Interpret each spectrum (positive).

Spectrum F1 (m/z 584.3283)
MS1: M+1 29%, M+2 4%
strong (>30%): 70.0650 [C4H8N+] 86.0964 [C5H12N+]
medium (5-30%): 72.0807 [C4H10N+] 84.0446 [C4H6NO+] 118.0860 [C5H12NO2+] 120.0808 [C8H10N+] 132.1019 [C6H14NO2+] 197.1283 [C10H17N2O2+] 229.1542 [C11H21N2O3+]
weak (<5%): 129.9814 183.1493 [C10H19N2O+] 193.9534 575.7864
Assignment: Formula C27H45N5O9 ([M+H]+), rings plus double bonds: 8. No structure assigned. Elutes at 102 s. CE 50.

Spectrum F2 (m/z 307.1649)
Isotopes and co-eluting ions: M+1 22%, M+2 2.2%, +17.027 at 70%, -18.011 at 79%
strong (>30%): 98.0963 [C6H12N+] 162.0913 [C10H12NO+]
medium (5-30%): 55.0542 [C4H7+] 70.0650 [C4H8N+] 72.0807 [C4H10N+] 81.0698 [C6H9+] 114.0911 [C6H12NO+] 121.0649 [C8H9O+] 123.0441 [C7H7O2+] 136.0754 [C8H10NO+] 144.1023 [C7H14NO2+] 165.0545 [C9H9O3+] 166.0612 208.0968 [C11H14NO3+ (loss of C5H9NO)]
weak (<5%): 86.0965 [C5H12N+] 91.0540 107.0491 119.0490 [C8H7O+] 145.0651 194.0561 194.0811
Assignment: C16H23N2O4+; most likely C16H22N2O4 as [M+H]+. No structure assigned. Estimated probability 0.93. Elutes at 102 s. CE 50.

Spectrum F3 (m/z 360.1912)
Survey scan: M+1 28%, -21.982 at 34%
strong (>30%): 70.0650 [C4H8N+] 86.0963 [C5H12N+] 158.0600 [C10H8NO+] 201.1023 [C12H13N2O+]
medium (5-30%): 56.0493 [C3H6N+] 72.0807 [C4H10N+] 84.0444 [C4H6NO+] 104.0527 130.0650 [C9H8N+] 175.0862 [C10H11N2O+] 243.1492 [C15H19N2O+] 360.1906 [C19H26N3O4+ (precursor)]
weak (<5%): 87.1000 102.0551 112.1119 [C7H14N+] 132.0443 [C8H6NO+] 150.0581 153.1022 [C8H13N2O+] 158.1174 183.1133 215.1394 263.1384 [C14H19N2O3+ (loss of C5H7NO)]
Assignment: C19H26N3O4+; most likely C19H25N3O4 as [M+H]+. No structure assigned. Estimated probability 0.78. Elutes at 102 s. CE 50.

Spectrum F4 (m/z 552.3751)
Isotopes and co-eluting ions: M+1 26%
strong (>30%): 70.0651 [C4H8N+]
medium (5-30%): 86.0964 [C5H12N+] 183.1489 [C10H19N2O+] 211.1446 [C11H19N2O2+] 229.1549 [C11H21N2O3+]
weak (<5%): 72.0810 98.0604
Assignment: The ion is C28H50N5O6+. Estimated probability 1.00. Elutes at 105 s. CE 50.

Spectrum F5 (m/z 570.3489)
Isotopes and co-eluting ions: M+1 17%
strong (>30%): 70.0650 [C4H8N+] 72.0806 [C4H10N+] 86.0963 [C5H12N+]
medium (5-30%): 110.0714 [C5H8N3+] 119.0219 229.1548 [C11H21N2O3+] 231.1703 [C11H23N2O3+]
Assignment: Best ion formula, uncertain: C27H48N5O8+. Estimated probability 0.54. Elutes at 117 s. CE 50.

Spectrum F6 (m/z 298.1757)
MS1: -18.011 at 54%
strong (>30%): 70.0650 [C4H8N+] 72.0807 [C4H10N+]
medium (5-30%): 69.0699 [C5H9+] 84.0808 [C5H10N+] 86.0963 [C5H12N+] 94.9238 98.0964 [C6H12N+] 121.0843 167.1542 [C10H19N2+]
weak (<5%): 260.9680
Assignment: Best ion formula, uncertain: C14H24N3O4+. Estimated probability 0.86. Elutes at 126 s. CE 50.

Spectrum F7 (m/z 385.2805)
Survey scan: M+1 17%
strong (>30%): 58.0650 [C3H8N+] 70.0650 [C4H8N+] 84.0807 [C5H10N+] 110.0964 [C7H12N+] 127.1230 [C7H15N2+] 155.1177 [C8H15N2O+]
medium (5-30%): 56.0494 [C3H6N+] 72.0807 [C4H10N+] 86.0965 [C5H12N+] 98.0963 [C6H12N+] 127.0865 [C6H11N2O+] 183.1500 [C10H19N2O+] 209.1647 [C12H21N2O+] 215.1394 [C10H19N2O3+] 226.1919 [C12H24N3O+] 254.1871 368.2525 385.2807 [C19H37N4O4+ (precursor)]
weak (<5%): 67.9513 120.0322 272.1967 [C13H26N3O3+] 285.1249
Assignment: Best ion formula, uncertain: C19H37N4O4+. Estimated probability 0.53. Elutes at 162 s. CE 50.

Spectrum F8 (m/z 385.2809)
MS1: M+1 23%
strong (>30%): 58.0651 [C3H8N+] 70.0650 [C4H8N+] 84.0806 [C5H10N+] 110.0963 [C7H12N+] 127.1232 [C7H15N2+] 155.1181 [C8H15N2O+]
medium (5-30%): 72.0809 [C4H10N+] 86.0965 [C5H12N+] 98.0966 [C6H12N+] 112.1120 [C7H14N+] 127.0870 [C6H11N2O+] 155.0820 [C7H11N2O2+] 158.0600 [C10H8NO+] 169.1326 [C9H17N2O+] 209.1656 [C12H21N2O+] 215.1388 [C10H19N2O3+] 272.1612 [C12H22N3O4+]
weak (<5%): 89.8616 98.9579 164.8026 206.2278 368.2544 [C19H34N3O4+ (loss of NH3)]
Assignment: Best ion formula, uncertain: C19H37N4O4+. Estimated probability 0.53. Elutes at 185 s. CE 50.

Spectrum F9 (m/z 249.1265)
strong (>30%): 56.0494 [C3H6N+] 84.0442 [C4H6NO+] 111.0552 [C5H7N2O+] 167.0817 [C8H11N2O2+ (loss of C2H10OS)] 185.0919 [C8H13N2O3+ (loss of C2H8S)]
medium (5-30%): 55.0543 [C4H7+] 61.0106 [C2H5S+] 72.0807 [C4H10N+] 74.0599 [C3H8NO+] 104.0528 [C4H10NS+] 108.0556 113.0342 [C4H5N2O2+] 139.0865 [C7H11N2O+] 141.0661 [C6H9N2O2+]
weak (<5%): 85.0397 [C3H5N2O+] 92.0756 94.0247 110.0712 112.8935 120.0807 139.0499 163.9199
Assignment: C10H21N2O3S+; most likely C10H20N2O3S as [M+H]+. No structure assigned. Estimated probability 0.99. Elutes at 197 s. CE 50.

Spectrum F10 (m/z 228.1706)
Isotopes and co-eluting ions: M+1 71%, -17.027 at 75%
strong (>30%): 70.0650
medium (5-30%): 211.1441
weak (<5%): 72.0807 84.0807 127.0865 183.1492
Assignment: Not annotated. Elutes at 250 s. CE 50.

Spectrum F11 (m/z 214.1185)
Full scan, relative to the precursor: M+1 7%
strong (>30%): 70.0650 [C4H8N+] 138.1025 [C7H12N3+ (loss of C2H4O3)] 168.0808 182.0923 [C8H12N3O2+ (loss of CH4O)]
medium (5-30%): 94.0651 [C6H8N+] 95.0603 [C5H7N2+] 96.0809 [C6H10N+] 121.0760 [C7H9N2+ (loss of C2H7NO3)] 136.0876 [C7H10N3+ (loss of C2H6O3)] 154.0649 154.0979 [C7H12N3O+ (loss of C2H4O2)] 167.0732 214.1182 [C9H16N3O3+ (precursor)]
weak (<5%): 79.0540 168.1132 [C8H14N3O+ (loss of CH2O2)] 169.0882 182.1131 196.1073
Assignment: C9H16N3O3+; most likely C9H15N3O3 as [M+H]+. No structure assigned. Class: Carboxylic acids and derivatives. Estimated probability 0.87. Elutes at 264 s. CE 50.

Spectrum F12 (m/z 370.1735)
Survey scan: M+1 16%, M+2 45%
strong (>30%): 71.0688 98.0964 [C6H12N+] 108.0523 112.1121 [C7H14N+] 222.7843 237.9426
Assignment: C15H29KN3O5+; most likely C15H29N3O5 as [M+K]+. No structure assigned. Another ion of the same compound would help confirm this. Estimated probability 0.93. Elutes at 277 s. CE 50.

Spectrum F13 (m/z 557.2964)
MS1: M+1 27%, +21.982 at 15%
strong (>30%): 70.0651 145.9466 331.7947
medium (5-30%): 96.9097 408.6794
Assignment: Unassigned. Elutes at 282 s. CE 50.

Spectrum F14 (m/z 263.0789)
strong (>30%): 70.0650 [C4H8N+]
Assignment: The ion is C11H16KN2O3+. Another ion of the same compound would help confirm this. Estimated probability 0.94. Elutes at 287 s. CE 50.

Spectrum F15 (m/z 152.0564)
strong (>30%): 135.0302 [C5H3N4O+ (loss of NH3)] 152.0566 [C5H6N5O+ (precursor)]
medium (5-30%): 110.0347 [C4H4N3O+ (loss of CH2N2)]
weak (<5%): 56.0494 63.0064 82.0399 [C3H4N3+ (loss of C2H2N2O)] 92.9150 109.0509 [C4H5N4+ (loss of HNCO)] 122.0800 128.0451
Assignment: The ion is C5H6N5O+. Estimated probability 1.00. Elutes at 288 s. CE 50.

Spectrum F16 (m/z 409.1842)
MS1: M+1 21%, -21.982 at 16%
strong (>30%): 86.0962 [C5H12N+] 120.0805 [C8H10N+] 121.0839 409.1858 [C17H30KN4O5+ (precursor)]
medium (5-30%): 70.0650 [C4H8N+] 84.0443 [C4H6NO+] 87.0996 96.0809 [C6H10N+] 121.0013 234.1689
Assignment: C17H30KN4O5+; most likely C17H30N4O5 as [M+K]+. No structure assigned. Another ion of the same compound would help confirm this. Estimated probability 0.91. Elutes at 299 s. CE 50.

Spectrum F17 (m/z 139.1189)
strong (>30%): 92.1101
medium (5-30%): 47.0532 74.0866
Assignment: Unassigned. Elutes at 323 s. CE 50.

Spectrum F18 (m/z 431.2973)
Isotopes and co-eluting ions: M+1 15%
strong (>30%): 96.0807 [C6H10N+] 118.0861 [C5H12NO2+] 314.2183 [C14H28N5O3+]
medium (5-30%): 70.0650 [C4H8N+] 98.0964 [C6H12N+] 112.1122 [C7H14N+] 141.1024 [C7H13N2O+] 183.1242 [C8H15N4O+] 255.1699 [C13H23N2O3+] 297.1923 [C14H25N4O3+]
weak (<5%): 72.0808 86.0962 [C5H12N+] 112.0873 140.0820 157.1447 [C7H17N4+] 158.1171 227.1386 314.1716 [C14H24N3O5+]
Assignment: Ion C19H39N6O5+; neutral C19H38N6O5, RDBE 4; structure open. Elutes at 348 s. CE 50.

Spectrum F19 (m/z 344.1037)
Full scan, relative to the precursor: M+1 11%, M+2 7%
strong (>30%): 70.0650 [C4H8N+] 72.0806 [C4H10N+] 86.0965 [C5H12N+]
medium (5-30%): 71.0684 85.0398 [C3H5N2O+] 141.1023 [C7H13N2O+] 205.8298 211.1079 [C10H15N2O3+]
Assignment: C12H23KN3O4S+; most likely C12H23N3O4S as [M+K]+. No structure assigned. Another ion of the same compound would help confirm this. Estimated probability 0.91. Elutes at 364 s. CE 50.

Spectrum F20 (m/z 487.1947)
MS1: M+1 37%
strong (>30%): 84.0805 [C5H10N+] 98.0965 [C6H12N+] 108.1174 123.9005 309.1679 [C13H26KN4O2+]
Assignment: C22H32KN4O6+; most likely C22H32N4O6 as [M+K]+. No structure assigned. Another ion of the same compound would help confirm this. Estimated probability 0.92. Elutes at 380 s. CE 50.

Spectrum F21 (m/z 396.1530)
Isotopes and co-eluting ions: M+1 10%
strong (>30%): 86.0967 [C5H12N+] 101.1071 [C5H13N2+] 110.0716 [C5H8N3+] 188.1729 210.9051 309.7191
Assignment: C16H27KN3O6+; most likely C16H27N3O6 as [M+K]+. No structure assigned. Another ion of the same compound would help confirm this. Estimated probability 0.91. Elutes at 417 s. CE 50.

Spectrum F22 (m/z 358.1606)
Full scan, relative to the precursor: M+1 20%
strong (>30%): 70.0650 [C4H8N+] 84.0443 [C4H6NO+] 86.0964 [C5H12N+]
medium (5-30%): 70.0287 [C3H4NO+] 132.1022 [C6H14NO2+] 139.0503 [C6H7N2O2+] 181.0614 [C8H9N2O3+] 183.1498 [C10H19N2O+] 209.0557 [C9H9N2O4+]
weak (<5%): 71.0682 84.0808 [C5H10N+] 88.0393 116.0708 182.0451 201.1234 [C9H17N2O3+] 227.0669 [C9H11N2O5+]
Assignment: C15H24N3O7+; most likely C15H23N3O7 as [M+H]+. No structure assigned. Estimated probability 0.79. Elutes at 429 s. CE 50.

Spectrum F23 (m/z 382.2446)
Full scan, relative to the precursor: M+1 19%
strong (>30%): 110.0712 [C5H8N3+]
medium (5-30%): 83.0602 [C4H7N2+] 86.0964 [C5H12N+] 166.0609 [C7H8N3O2+] 178.1338 [C10H16N3+] 223.1553 [C11H19N4O+] 234.1235 [C12H16N3O2+] 251.1502 [C12H19N4O2+] 269.1608 [C12H21N4O3+]
weak (<5%): 93.0446 95.0602 [C5H7N2+] 156.0769
Assignment: The ion is C18H32N5O4+. Estimated probability 1.00. Elutes at 439 s. CE 50.

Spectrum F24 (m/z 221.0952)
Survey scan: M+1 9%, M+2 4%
strong (>30%): 56.0494 [C3H6N+] 61.0106 [C2H5S+] 104.0528 [C4H10NS+] 133.0317 [C5H9O2S+ (loss of C3H8N2O)] 150.0583 [C5H12NO2S+ (loss of C3H5NO)]
medium (5-30%): 82.0652 [C5H8N+] 84.0446 [C4H6NO+] 87.0262 [C4H7S+] 102.0550 [C4H8NO2+] 127.0865 [C6H11N2O+ (loss of C2H6O2S)] 130.0500 [C5H8NO3+ (loss of C3H9NS)]
weak (<5%): 60.0445 [C2H6NO+] 74.0600 [C3H8NO+] 86.0963 [C5H12N+] 173.0930
Assignment: The ion is C8H17N2O3S+. Class: Carboxylic acids and derivatives. Estimated probability 1.00. Elutes at 442 s. CE 50.

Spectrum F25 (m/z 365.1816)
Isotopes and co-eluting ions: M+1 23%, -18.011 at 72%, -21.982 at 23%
strong (>30%): 95.0602 [C5H7N2+] 110.0712 [C5H8N3+]
medium (5-30%): 68.0494 [C4H6N+] 69.0699 [C5H9+] 81.0447 [C4H5N2+] 83.0604 [C4H7N2+] 86.0965 [C5H12N+] 93.0448 [C5H5N2+] 96.0448 [C5H6NO+] 97.0282 [C5H5O2+] 108.0445 [C6H6NO+] 114.0550 [C5H8NO2+] 120.0811 [C8H10N+] 136.1121 [C9H14N+] 156.0765 [C6H10N3O2+] 162.1031 [C9H12N3+] 164.1077 [C10H14NO+] 182.1176 [C10H16NO2+] 190.0976 [C10H12N3O+] 319.1771 [C16H23N4O3+ (loss of CH2O2)] 347.1708 [C17H23N4O4+ (loss of H2O)]
weak (<5%): 227.1396 [C11H19N2O3+]
Assignment: Best ion formula, uncertain: C17H25N4O5+. Estimated probability 0.65. Elutes at 444 s. CE 50.

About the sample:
Species: Escherichia coli
Mass spectrometer: Thermo Orbitrap Exploris 240
Sample: time: 0 h; dose: 4x MIC; material: culture supernatant; strain: clinical isolate
Project: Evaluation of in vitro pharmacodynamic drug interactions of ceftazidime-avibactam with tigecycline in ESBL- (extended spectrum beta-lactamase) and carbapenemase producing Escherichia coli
